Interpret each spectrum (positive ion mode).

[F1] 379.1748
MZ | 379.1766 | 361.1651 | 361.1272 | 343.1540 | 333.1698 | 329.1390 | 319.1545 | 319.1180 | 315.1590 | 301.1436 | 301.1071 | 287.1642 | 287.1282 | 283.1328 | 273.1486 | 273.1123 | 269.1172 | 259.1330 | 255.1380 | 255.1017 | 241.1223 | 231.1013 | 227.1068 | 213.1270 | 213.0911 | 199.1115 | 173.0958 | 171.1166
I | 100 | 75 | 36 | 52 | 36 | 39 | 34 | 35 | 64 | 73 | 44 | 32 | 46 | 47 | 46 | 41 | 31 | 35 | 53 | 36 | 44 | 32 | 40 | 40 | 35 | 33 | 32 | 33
assignment | C20H27O7+ (precursor) | C20H25O6+ | - | C20H23O5+ | C19H25O5+ | C19H21O5+ | C18H23O5+ | C17H19O6+ | C19H23O4+ | C18H21O4+ | C17H17O5+ | C18H23O3+ | C17H19O4+ | C18H19O3+ | C17H21O3+ | C16H17O4+ | C17H17O3+ | C16H19O3+ | C17H19O2+ | - | C16H17O2+ | C14H15O3+ | C15H15O2+ | C15H17O+ | C14H13O2+ | C14H15O+ | C12H13O+ | C13H15+
Result: Composition C20H27O7+; not identified further. Estimated probability 1.00. RT = 1.1 min

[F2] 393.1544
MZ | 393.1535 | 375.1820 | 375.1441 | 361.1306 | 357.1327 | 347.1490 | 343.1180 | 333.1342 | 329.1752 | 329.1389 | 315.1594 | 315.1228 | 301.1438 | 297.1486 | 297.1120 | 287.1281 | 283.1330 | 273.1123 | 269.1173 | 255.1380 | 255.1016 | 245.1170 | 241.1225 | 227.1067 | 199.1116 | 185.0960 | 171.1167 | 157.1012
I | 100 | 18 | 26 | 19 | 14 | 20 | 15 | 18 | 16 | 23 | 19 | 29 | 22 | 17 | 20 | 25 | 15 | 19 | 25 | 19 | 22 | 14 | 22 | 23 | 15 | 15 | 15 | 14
assignment | C20H25O8+ (precursor) | - | C20H23O7+ | - | C20H21O6+ | C19H23O6+ | C19H19O6+ | C18H21O6+ | - | C19H21O5+ | C19H23O4+ | C18H19O5+ | C18H21O4+ | C19H21O3+ | C18H17O4+ | C17H19O4+ | C18H19O3+ | C16H17O4+ | C17H17O3+ | C17H19O2+ | C16H15O3+ | C15H17O3+ | C16H17O2+ | C15H15O2+ | C14H15O+ | C13H13O+ | C13H15+ | C12H13+
Result: Composition C20H25O8+; not identified further. Estimated probability 1.00. RT = 1.0 min

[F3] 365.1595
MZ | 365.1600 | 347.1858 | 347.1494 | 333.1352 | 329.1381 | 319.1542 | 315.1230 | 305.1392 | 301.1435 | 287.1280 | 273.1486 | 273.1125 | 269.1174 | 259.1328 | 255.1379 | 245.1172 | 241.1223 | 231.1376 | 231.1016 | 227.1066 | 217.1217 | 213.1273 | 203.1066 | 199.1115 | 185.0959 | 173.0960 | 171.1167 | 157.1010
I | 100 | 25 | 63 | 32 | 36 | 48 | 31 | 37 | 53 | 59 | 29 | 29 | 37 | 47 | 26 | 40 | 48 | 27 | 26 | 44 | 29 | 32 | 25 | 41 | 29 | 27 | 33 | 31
assignment | C19H25O7+ (precursor) | - | C19H23O6+ | - | C19H21O5+ | C18H23O5+ | C18H19O5+ | C17H21O5+ | C18H21O4+ | C17H19O4+ | C17H21O3+ | C16H17O4+ | C17H17O3+ | C16H19O3+ | C17H19O2+ | C15H17O3+ | C16H17O2+ | C15H19O2+ | C14H15O3+ | C15H15O2+ | C14H17O2+ | C15H17O+ | C13H15O2+ | C14H15O+ | C13H13O+ | C12H13O+ | C13H15+ | C12H13+
Result: Composition C19H25O7+; not identified further. Estimated probability 1.00. RT = 1.0 min

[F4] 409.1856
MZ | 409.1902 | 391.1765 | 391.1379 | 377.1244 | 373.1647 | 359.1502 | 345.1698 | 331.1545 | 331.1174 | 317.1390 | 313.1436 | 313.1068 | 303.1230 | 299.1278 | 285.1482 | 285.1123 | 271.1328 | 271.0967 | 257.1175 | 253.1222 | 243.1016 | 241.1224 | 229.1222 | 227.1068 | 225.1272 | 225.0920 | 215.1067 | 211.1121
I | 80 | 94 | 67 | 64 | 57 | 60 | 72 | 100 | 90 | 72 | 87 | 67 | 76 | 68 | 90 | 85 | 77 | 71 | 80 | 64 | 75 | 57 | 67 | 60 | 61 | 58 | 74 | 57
assignment | C21H29O8+ (precursor) | C21H27O7+ | - | - | C21H25O6+ | C20H23O6+ | C20H25O5+ | C19H23O5+ | C18H19O6+ | C18H21O5+ | C19H21O4+ | C18H17O5+ | C17H19O5+ | C18H19O4+ | C18H21O3+ | - | C17H19O3+ | - | C16H17O3+ | - | C15H15O3+ | C16H17O2+ | C15H17O2+ | C15H15O2+ | C16H17O+ | - | C14H15O2+ | C15H15O+
Result: C21H29O8+; most likely C21H28O8 as [M+H]+. No structure assigned. Estimated probability 0.93. RT = 1.0 min

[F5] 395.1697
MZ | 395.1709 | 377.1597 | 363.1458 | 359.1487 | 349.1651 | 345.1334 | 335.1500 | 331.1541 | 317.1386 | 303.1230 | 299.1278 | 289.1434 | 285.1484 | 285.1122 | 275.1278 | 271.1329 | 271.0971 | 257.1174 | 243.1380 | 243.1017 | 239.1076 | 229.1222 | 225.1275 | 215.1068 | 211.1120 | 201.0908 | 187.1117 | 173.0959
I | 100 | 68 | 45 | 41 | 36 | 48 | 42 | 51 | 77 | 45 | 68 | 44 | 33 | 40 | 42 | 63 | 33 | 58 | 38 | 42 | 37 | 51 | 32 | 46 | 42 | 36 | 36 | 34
assignment | C20H27O8+ (precursor) | C20H25O7+ | - | C20H23O6+ | C19H25O6+ | C19H21O6+ | C18H23O6+ | C19H23O5+ | C18H21O5+ | C17H19O5+ | C18H19O4+ | C17H21O4+ | C18H21O3+ | C17H17O4+ | C16H19O4+ | C17H19O3+ | - | C16H17O3+ | C16H19O2+ | C15H15O3+ | - | C15H17O2+ | C16H17O+ | C14H15O2+ | C15H15O+ | C13H13O2+ | C13H15O+ | C12H13O+
Result: Composition C20H27O8+; not identified further. Estimated probability 1.00. RT = 1.1 min

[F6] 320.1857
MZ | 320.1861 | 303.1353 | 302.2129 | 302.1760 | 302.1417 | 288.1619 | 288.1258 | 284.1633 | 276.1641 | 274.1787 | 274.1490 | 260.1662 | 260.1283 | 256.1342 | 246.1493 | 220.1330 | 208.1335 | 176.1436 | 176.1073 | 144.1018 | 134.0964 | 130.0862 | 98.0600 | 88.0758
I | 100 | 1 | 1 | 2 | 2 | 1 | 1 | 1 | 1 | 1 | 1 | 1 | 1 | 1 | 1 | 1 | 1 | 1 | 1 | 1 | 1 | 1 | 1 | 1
assignment | C18H26NO4+ (precursor) | - | - | C18H24NO3+ | - | - | - | C18H22NO2+ | - | - | - | - | C15H18NO3+ | C16H18NO2+ | C15H20NO2+ | C13H18NO2+ | C12H18NO2+ | C12H18N+ | C11H14NO+ | C7H14NO2+ | C9H12N+ | C6H12NO2+ | C5H8NO+ | C4H10NO+
Result: Composition C18H26NO4+; not identified further. Estimated probability 0.95. RT = 0.6 min.
Structure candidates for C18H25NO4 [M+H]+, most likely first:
0.17 CC1=CC(C2CCC3N2CCCCC32CC(C)C(=O)O2)OC1=O
0.10 CC1=CC2(CCCCN3C(C4CC(C)C(=O)O4)CCC32)OC1=O
0.03 CCC12c3c4ccc(OC)c3OC1C(O)CCC2(O)C(NC)C4
0.70 something else

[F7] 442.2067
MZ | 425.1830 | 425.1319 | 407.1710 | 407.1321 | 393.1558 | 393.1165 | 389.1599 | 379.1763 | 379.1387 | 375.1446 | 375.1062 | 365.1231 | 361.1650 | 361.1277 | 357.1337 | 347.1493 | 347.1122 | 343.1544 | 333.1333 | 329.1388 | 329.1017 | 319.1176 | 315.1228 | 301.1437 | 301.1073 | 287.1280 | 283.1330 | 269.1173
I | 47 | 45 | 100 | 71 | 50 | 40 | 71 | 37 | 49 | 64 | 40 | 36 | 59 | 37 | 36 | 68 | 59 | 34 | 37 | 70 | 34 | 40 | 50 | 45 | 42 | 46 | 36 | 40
assignment | - | - | C21H27O8+ | - | C20H25O8+ | - | C21H25O7+ | C20H27O7+ | C19H23O8+ | C20H23O7+ | - | C18H21O8+ | C20H25O6+ | C19H21O7+ | C20H21O6+ | C19H23O6+ | C18H19O7+ | C20H23O5+ | C18H21O6+ | C19H21O5+ | C18H17O6+ | - | C18H19O5+ | C18H21O4+ | - | - | C18H19O3+ | -
Result: C21H32NO9+; most likely C21H28O9 as [M+NH4]+. No structure assigned. Estimated probability 0.97. RT = 0.9 min

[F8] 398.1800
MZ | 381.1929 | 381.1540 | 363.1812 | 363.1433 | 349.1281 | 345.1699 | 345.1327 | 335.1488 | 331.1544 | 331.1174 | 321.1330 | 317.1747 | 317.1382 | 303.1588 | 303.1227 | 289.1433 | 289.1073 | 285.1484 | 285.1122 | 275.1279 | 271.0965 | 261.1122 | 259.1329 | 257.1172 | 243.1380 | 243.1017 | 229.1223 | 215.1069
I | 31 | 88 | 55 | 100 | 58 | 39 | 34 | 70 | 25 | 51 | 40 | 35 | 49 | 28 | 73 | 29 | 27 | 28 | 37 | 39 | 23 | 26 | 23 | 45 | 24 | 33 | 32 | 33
assignment | - | C19H25O8+ | - | C19H23O7+ | C18H21O7+ | - | C19H21O6+ | C18H23O6+ | - | C18H19O6+ | C17H21O6+ | - | C18H21O5+ | C18H23O4+ | C17H19O5+ | C17H21O4+ | C16H17O5+ | C18H21O3+ | C17H17O4+ | C16H19O4+ | C16H15O4+ | C15H17O4+ | C16H19O3+ | C16H17O3+ | C16H19O2+ | - | C15H17O2+ | C14H15O2+
Result: C19H28NO8+; most likely C19H24O8 as [M+NH4]+. No structure assigned. Estimated probability 0.98. RT = 1.1 min

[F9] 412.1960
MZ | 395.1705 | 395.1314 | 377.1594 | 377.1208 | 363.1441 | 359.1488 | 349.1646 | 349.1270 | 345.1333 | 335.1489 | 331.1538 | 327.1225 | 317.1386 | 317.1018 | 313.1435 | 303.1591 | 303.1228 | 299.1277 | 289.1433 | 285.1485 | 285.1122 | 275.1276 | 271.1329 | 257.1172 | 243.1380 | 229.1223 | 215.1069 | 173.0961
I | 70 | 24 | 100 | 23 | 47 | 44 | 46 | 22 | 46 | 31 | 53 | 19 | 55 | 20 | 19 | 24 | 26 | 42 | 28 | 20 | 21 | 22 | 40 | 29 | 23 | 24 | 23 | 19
assignment | C20H27O8+ | - | C20H25O7+ | - | C19H23O7+ | C20H23O6+ | C19H25O6+ | C18H21O7+ | C19H21O6+ | C18H23O6+ | C19H23O5+ | C19H19O5+ | C18H21O5+ | C17H17O6+ | C19H21O4+ | C18H23O4+ | C17H19O5+ | C18H19O4+ | C17H21O4+ | C18H21O3+ | C17H17O4+ | C16H19O4+ | C17H19O3+ | - | C16H19O2+ | C15H17O2+ | C14H15O2+ | C12H13O+
Result: C20H30NO8+; most likely C20H26O8 as [M+NH4]+. No structure assigned. Estimated probability 0.98. RT = 1.1 min

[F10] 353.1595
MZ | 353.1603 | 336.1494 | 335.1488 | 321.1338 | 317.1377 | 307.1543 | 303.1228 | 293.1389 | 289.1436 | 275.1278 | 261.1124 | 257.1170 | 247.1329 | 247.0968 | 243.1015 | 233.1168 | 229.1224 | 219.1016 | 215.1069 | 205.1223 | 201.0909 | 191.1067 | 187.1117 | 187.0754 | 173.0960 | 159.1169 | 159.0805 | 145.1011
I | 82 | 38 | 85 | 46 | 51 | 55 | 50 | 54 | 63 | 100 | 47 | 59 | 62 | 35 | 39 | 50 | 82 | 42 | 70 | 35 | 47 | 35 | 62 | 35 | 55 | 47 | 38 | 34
assignment | C18H25O7+ (precursor) | - | C18H23O6+ | C17H21O6+ | C18H21O5+ | C17H23O5+ | C17H19O5+ | C16H21O5+ | C17H21O4+ | C16H19O4+ | C15H17O4+ | C16H17O3+ | C15H19O3+ | C14H15O4+ | C15H15O3+ | C14H17O3+ | C15H17O2+ | C13H15O3+ | C14H15O2+ | C13H17O2+ | C13H13O2+ | C12H15O2+ | C13H15O+ | C12H11O2+ | C12H13O+ | C12H15+ | C11H11O+ | C11H13+
Result: C18H25O7+; most likely C18H24O7 as [M+H]+. No structure assigned. Estimated probability 0.93. RT = 1.1 min

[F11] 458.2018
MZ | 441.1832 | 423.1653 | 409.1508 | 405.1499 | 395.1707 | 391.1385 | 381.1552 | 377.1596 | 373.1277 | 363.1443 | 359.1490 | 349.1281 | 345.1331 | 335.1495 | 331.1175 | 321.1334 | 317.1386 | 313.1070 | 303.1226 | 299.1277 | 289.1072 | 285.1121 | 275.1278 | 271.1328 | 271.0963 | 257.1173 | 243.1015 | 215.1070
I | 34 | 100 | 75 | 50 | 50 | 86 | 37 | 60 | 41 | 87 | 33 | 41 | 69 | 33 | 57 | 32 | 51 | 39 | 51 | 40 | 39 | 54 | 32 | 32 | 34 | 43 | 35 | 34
assignment | - | C21H27O9+ | C20H25O9+ | - | C20H27O8+ | C20H23O8+ | C19H25O8+ | C20H25O7+ | C20H21O7+ | C19H23O7+ | C20H23O6+ | C18H21O7+ | C19H21O6+ | C18H23O6+ | C18H19O6+ | C17H21O6+ | C18H21O5+ | C18H17O5+ | - | C18H19O4+ | - | - | C16H19O4+ | - | - | - | C15H15O3+ | C14H15O2+
Result: C21H32NO10+; most likely C21H28O10 as [M+NH4]+. No structure assigned. Estimated probability 0.98. RT = 1.0 min

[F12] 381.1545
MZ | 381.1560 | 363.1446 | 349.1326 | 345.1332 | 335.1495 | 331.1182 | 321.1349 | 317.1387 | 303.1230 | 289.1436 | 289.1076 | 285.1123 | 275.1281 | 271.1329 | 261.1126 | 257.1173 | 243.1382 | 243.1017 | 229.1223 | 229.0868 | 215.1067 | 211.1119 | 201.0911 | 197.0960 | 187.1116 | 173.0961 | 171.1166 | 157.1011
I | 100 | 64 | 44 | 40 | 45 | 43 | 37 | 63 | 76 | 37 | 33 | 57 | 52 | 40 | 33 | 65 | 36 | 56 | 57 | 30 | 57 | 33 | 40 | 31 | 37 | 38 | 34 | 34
assignment | C19H25O8+ (precursor) | C19H23O7+ | - | C19H21O6+ | C18H23O6+ | C18H19O6+ | - | C18H21O5+ | C17H19O5+ | C17H21O4+ | C16H17O5+ | C17H17O4+ | C16H19O4+ | C17H19O3+ | C15H17O4+ | C16H17O3+ | C16H19O2+ | C15H15O3+ | C15H17O2+ | C14H13O3+ | C14H15O2+ | C15H15O+ | C13H13O2+ | C14H13O+ | C13H15O+ | C12H13O+ | C13H15+ | C12H13+
Result: Composition C19H25O8+; not identified further. Estimated probability 1.00. RT = 1.0 min

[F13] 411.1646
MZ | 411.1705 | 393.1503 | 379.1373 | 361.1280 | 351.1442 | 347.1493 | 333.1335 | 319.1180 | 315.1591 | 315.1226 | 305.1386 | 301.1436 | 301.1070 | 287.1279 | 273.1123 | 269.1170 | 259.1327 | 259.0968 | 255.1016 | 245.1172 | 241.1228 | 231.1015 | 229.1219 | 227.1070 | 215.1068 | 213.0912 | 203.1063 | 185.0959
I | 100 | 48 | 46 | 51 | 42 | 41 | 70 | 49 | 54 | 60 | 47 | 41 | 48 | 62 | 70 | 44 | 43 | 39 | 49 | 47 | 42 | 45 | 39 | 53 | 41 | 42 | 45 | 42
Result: Not annotated. RT = 1.1 min

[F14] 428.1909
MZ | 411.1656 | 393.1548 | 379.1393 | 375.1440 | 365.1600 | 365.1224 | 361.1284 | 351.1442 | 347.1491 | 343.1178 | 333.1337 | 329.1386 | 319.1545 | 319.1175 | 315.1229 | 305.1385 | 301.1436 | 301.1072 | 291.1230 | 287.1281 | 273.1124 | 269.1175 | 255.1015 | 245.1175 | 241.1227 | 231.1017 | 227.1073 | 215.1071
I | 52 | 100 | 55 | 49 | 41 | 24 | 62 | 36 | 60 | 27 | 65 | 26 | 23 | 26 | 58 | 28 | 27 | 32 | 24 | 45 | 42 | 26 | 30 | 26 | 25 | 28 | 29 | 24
assignment | C20H27O9+ | C20H25O8+ | C19H23O8+ | C20H23O7+ | C19H25O7+ | C18H21O8+ | C19H21O7+ | C18H23O7+ | C19H23O6+ | C19H19O6+ | C18H21O6+ | C19H21O5+ | C18H23O5+ | C17H19O6+ | C18H19O5+ | C17H21O5+ | C18H21O4+ | C17H17O5+ | C16H19O5+ | C17H19O4+ | - | C17H17O3+ | - | C15H17O3+ | - | C14H15O3+ | C15H15O2+ | C14H15O2+
Result: C20H30NO9+; most likely C20H26O9 as [M+NH4]+. No structure assigned. Estimated probability 0.98. RT = 1.0 min

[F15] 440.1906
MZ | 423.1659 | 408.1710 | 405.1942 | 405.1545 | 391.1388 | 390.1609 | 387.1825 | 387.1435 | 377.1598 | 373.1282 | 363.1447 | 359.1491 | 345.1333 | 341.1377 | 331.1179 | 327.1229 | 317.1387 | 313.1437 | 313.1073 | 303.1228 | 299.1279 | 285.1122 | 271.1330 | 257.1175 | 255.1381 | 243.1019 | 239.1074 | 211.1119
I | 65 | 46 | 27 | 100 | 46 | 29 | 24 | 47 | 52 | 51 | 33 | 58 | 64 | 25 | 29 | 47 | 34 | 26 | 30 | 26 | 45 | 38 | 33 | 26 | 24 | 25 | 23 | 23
assignment | C21H27O9+ | - | - | C21H25O8+ | C20H23O8+ | - | - | C21H23O7+ | C20H25O7+ | C20H21O7+ | C19H23O7+ | C20H23O6+ | C19H21O6+ | C20H21O5+ | C18H19O6+ | C19H19O5+ | C18H21O5+ | C19H21O4+ | C18H17O5+ | C17H19O5+ | C18H19O4+ | - | C17H19O3+ | C16H17O3+ | C17H19O2+ | C15H15O3+ | C16H15O2+ | C15H15O+
Result: Composition C21H30NO9+; not identified further. Estimated probability 0.99. RT = 1.0 min

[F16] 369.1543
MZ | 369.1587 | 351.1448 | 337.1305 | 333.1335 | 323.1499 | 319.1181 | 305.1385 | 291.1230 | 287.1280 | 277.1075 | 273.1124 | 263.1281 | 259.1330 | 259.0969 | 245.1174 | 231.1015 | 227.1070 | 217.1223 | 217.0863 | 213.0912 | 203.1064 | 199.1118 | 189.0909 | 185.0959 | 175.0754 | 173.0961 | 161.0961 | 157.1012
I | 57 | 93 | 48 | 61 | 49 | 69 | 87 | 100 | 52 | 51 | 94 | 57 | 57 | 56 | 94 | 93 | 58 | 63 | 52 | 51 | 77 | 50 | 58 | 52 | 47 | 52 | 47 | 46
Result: No confident match or formula. RT = 0.9 min

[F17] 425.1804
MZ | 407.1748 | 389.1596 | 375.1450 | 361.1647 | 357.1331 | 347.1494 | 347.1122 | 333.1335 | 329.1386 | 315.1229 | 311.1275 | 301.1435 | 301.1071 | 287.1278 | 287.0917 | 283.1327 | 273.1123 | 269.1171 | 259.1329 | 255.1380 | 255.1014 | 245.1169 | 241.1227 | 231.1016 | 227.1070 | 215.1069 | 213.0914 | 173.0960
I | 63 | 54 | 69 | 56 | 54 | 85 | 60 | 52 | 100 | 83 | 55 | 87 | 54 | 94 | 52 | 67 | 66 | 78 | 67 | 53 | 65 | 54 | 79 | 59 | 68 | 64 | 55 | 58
assignment | - | C21H25O7+ | C20H23O7+ | C20H25O6+ | C20H21O6+ | C19H23O6+ | C18H19O7+ | C18H21O6+ | C19H21O5+ | C18H19O5+ | C19H19O4+ | C18H21O4+ | - | C17H19O4+ | - | C18H19O3+ | C16H17O4+ | - | C16H19O3+ | C17H19O2+ | - | C15H17O3+ | C16H17O2+ | C14H15O3+ | C15H15O2+ | C14H15O2+ | C14H13O2+ | C12H13O+
Result: Composition C21H29O9+; not identified further. Estimated probability 1.00. RT = 1.0 min

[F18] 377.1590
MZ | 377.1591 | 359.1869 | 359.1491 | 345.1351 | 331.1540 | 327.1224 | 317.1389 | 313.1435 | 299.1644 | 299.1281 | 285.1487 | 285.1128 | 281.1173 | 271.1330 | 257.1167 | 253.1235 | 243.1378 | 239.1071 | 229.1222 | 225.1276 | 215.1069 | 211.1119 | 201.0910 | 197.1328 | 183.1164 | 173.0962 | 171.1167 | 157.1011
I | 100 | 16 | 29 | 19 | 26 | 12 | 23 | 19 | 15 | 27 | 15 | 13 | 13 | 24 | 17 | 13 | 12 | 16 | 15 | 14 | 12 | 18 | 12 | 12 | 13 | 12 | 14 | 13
assignment | C20H25O7+ (precursor) | - | C20H23O6+ | - | C19H23O5+ | C19H19O5+ | C18H21O5+ | C19H21O4+ | C19H23O3+ | C18H19O4+ | C18H21O3+ | C17H17O4+ | C18H17O3+ | C17H19O3+ | C16H17O3+ | - | C16H19O2+ | C16H15O2+ | C15H17O2+ | C16H17O+ | C14H15O2+ | C15H15O+ | C13H13O2+ | C15H17+ | C14H15+ | C12H13O+ | C13H15+ | C12H13+
Result: Composition C20H25O7+; not identified further. Estimated probability 1.00. RT = 1.1 min

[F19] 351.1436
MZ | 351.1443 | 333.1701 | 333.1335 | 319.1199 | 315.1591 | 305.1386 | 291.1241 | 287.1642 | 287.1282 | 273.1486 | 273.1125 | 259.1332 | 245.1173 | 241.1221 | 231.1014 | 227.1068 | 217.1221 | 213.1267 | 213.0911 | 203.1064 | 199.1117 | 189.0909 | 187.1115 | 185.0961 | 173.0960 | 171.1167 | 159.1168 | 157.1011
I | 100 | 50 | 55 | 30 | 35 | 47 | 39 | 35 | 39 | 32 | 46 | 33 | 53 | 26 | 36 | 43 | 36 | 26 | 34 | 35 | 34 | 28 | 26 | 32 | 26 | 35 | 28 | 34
assignment | C18H23O7+ (precursor) | - | C18H21O6+ | - | - | C17H21O5+ | - | - | C17H19O4+ | C17H21O3+ | C16H17O4+ | C16H19O3+ | C15H17O3+ | C16H17O2+ | C14H15O3+ | C15H15O2+ | C14H17O2+ | C15H17O+ | C14H13O2+ | C13H15O2+ | C14H15O+ | C12H13O2+ | C13H15O+ | C13H13O+ | C12H13O+ | C13H15+ | C12H15+ | C12H13+
Result: C18H23O7+; most likely C18H22O7 as [M+H]+. No structure assigned. Estimated probability 0.90. RT = 1.0 min

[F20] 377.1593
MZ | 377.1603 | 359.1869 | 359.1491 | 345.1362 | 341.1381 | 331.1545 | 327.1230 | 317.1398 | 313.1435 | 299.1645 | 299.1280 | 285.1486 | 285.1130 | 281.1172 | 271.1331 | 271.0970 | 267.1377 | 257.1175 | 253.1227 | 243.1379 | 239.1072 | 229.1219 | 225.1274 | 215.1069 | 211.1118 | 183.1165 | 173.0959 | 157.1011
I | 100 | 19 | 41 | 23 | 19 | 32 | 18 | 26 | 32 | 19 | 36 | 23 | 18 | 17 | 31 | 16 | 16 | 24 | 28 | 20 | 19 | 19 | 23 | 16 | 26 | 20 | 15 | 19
assignment | C20H25O7+ (precursor) | - | C20H23O6+ | - | C20H21O5+ | C19H23O5+ | C19H19O5+ | - | C19H21O4+ | C19H23O3+ | C18H19O4+ | C18H21O3+ | C17H17O4+ | C18H17O3+ | C17H19O3+ | C16H15O4+ | C18H19O2+ | C16H17O3+ | C17H17O2+ | C16H19O2+ | C16H15O2+ | C15H17O2+ | C16H17O+ | C14H15O2+ | C15H15O+ | C14H15+ | C12H13O+ | C12H13+
Result: Composition C20H25O7+; not identified further. Estimated probability 1.00. RT = 1.0 min

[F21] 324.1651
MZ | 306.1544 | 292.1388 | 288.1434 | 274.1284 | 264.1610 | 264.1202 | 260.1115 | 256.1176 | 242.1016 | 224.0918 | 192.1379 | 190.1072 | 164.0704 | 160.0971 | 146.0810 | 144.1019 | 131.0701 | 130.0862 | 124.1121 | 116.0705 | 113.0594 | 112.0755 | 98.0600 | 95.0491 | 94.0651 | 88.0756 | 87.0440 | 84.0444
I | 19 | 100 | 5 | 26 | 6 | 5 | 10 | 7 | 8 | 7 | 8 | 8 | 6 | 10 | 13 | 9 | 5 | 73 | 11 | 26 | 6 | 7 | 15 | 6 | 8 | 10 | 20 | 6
assignment | C13H24NO7+ | C12H22NO7+ | C13H22NO6+ | C12H20NO6+ | - | - | - | C12H18NO5+ | C11H16NO5+ | C11H14NO4+ | C12H18NO+ | C8H16NO4+ | C9H10NO2+ | C7H14NO3+ | C6H12NO3+ | C7H14NO2+ | C6H11O3+ | C6H12NO2+ | C8H14N+ | C5H10NO2+ | C6H9O2+ | C6H10NO+ | C5H8NO+ | C6H7O+ | C6H8N+ | C4H10NO+ | C4H7O2+ | C4H6NO+
Result: Composition C13H26NO8+; not identified further. Likely class: Organooxygen compounds. Estimated probability 1.00. RT = 0.7 min

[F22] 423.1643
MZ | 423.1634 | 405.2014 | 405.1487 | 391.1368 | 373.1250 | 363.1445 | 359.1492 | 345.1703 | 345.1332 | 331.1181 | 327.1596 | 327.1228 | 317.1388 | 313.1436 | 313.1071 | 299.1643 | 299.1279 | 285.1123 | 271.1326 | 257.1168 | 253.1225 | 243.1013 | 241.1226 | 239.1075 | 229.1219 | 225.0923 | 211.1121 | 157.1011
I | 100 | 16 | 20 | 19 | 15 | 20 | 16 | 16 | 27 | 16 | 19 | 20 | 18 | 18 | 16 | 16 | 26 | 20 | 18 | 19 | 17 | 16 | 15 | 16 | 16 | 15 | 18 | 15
assignment | C21H27O9+ (precursor) | - | - | - | - | C19H23O7+ | C20H23O6+ | C20H25O5+ | C19H21O6+ | C18H19O6+ | C20H23O4+ | C19H19O5+ | C18H21O5+ | C19H21O4+ | C18H17O5+ | C19H23O3+ | C18H19O4+ | C17H17O4+ | C17H19O3+ | C16H17O3+ | C17H17O2+ | C15H15O3+ | C16H17O2+ | C16H15O2+ | C15H17O2+ | - | C15H15O+ | C12H13+
Result: Composition C21H27O9+; not identified further. Estimated probability 0.98. RT = 1.1 min

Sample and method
Source given for the study: environmental samples
Mass spectrometer: Q Exactive
Preparation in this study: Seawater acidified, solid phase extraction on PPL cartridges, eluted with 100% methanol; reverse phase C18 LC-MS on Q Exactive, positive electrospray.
Extract: solid phase extraction (PPL), methanol
Method: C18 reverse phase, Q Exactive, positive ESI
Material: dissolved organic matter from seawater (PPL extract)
Project: Lab ETNP 2017 and 2018
Repository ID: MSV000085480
